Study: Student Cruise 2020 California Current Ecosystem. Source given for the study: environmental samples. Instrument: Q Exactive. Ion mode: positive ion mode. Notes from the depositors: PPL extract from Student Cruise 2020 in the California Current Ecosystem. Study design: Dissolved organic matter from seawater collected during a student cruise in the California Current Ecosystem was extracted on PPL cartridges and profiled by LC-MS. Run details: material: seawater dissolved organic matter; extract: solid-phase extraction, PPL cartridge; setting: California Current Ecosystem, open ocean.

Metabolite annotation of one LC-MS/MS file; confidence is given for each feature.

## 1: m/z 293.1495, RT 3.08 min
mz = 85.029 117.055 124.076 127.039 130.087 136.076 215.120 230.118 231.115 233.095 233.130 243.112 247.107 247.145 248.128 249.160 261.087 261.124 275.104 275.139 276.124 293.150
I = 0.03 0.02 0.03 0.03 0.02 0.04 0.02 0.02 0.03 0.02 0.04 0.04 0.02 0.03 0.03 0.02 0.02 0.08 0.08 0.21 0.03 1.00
annotation = [C4H5O2+] [C5H9O3+ loss of C10H12N2O] [C7H10NO+ loss of C8H11NO3] [C6H7O3+ loss of C9H14N2O] [C6H12NO2+ loss of C9H9NO2] [C8H10NO+ loss of C7H11NO3] - [C14H16NO2+ loss of CH5NO2] - - [C13H17N2O2+ loss of C2H4O2] - - [C14H19N2O2+ loss of CH2O2] [C14H18NO3+ loss of CH3NO] [C14H21N2O2+ loss of CO2] - [C14H17N2O3+ loss of CH4O] - [C15H19N2O3+ loss of H2O] [C15H18NO4+ loss of NH3] [C15H21N2O4+ precursor]
Annotation?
The ion is C15H21N2O4+. (p = 0.97)

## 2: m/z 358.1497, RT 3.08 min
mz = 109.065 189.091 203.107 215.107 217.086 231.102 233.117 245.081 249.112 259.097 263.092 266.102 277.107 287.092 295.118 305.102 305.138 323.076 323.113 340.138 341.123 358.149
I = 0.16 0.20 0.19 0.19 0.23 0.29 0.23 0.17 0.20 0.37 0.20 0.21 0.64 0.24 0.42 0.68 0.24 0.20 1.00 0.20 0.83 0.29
annotation = [C7H9O+] [C12H13O2+ loss of C4H11NO6] [C13H15O2+ loss of C3H9NO6] [C14H15O2+ loss of C2H9NO6] [C13H13O3+ loss of C3H11NO5] [C14H15O3+ loss of C2H9NO5] [C14H17O3+ loss of C2H7NO5] [C14H13O4+ loss of C2H11NO4] [C14H17O4+ loss of C2H7NO4] [C15H15O4+ loss of CH9NO4] [C14H15O5+ loss of C2H9NO3] [C13H16NO5+ loss of C3H8O3] [C15H17O5+ loss of CH7NO3] [C16H15O5+ loss of H9NO3] [C15H19O6+ loss of CH5NO2] [C16H17O6+ loss of 2 H2O + NH3] - - [C16H19O7+ loss of H2O + NH3] - [C16H21O8+ loss of NH3] [C16H24NO8+ precursor]
Annotation?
The ion is C16H24NO8+. (p = 1.00)

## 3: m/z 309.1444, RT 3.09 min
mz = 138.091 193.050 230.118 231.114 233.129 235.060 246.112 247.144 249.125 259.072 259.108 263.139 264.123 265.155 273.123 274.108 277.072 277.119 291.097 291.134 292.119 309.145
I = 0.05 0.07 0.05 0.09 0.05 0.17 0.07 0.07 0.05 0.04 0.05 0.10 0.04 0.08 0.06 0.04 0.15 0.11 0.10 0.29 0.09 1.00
annotation = [C8H12NO+ loss of C7H9NO4] [C10H9O4+ loss of C5H12N2O] [C14H16NO2+ loss of CH5NO3] [C13H15N2O2+ loss of C2H6O3] [C13H17N2O2+ loss of C2H4O3] - [C14H16NO3+ loss of CH5NO2] [C14H19N2O2+ loss of CH2O3] [C13H17N2O3+ loss of C2H4O2] - [C14H15N2O3+ loss of CH6O2] [C14H19N2O3+ loss of CH2O2] [C14H18NO4+ loss of CH3NO] [C14H21N2O3+ loss of CO2] - [C15H16NO4+ loss of H2O + NH3] - [C14H17N2O4+ loss of CH4O] - [C15H19N2O4+ loss of H2O] [C15H18NO5+ loss of NH3] [C15H21N2O5+ precursor]
Annotation?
The ion is C15H21N2O5+. (p = 0.99)
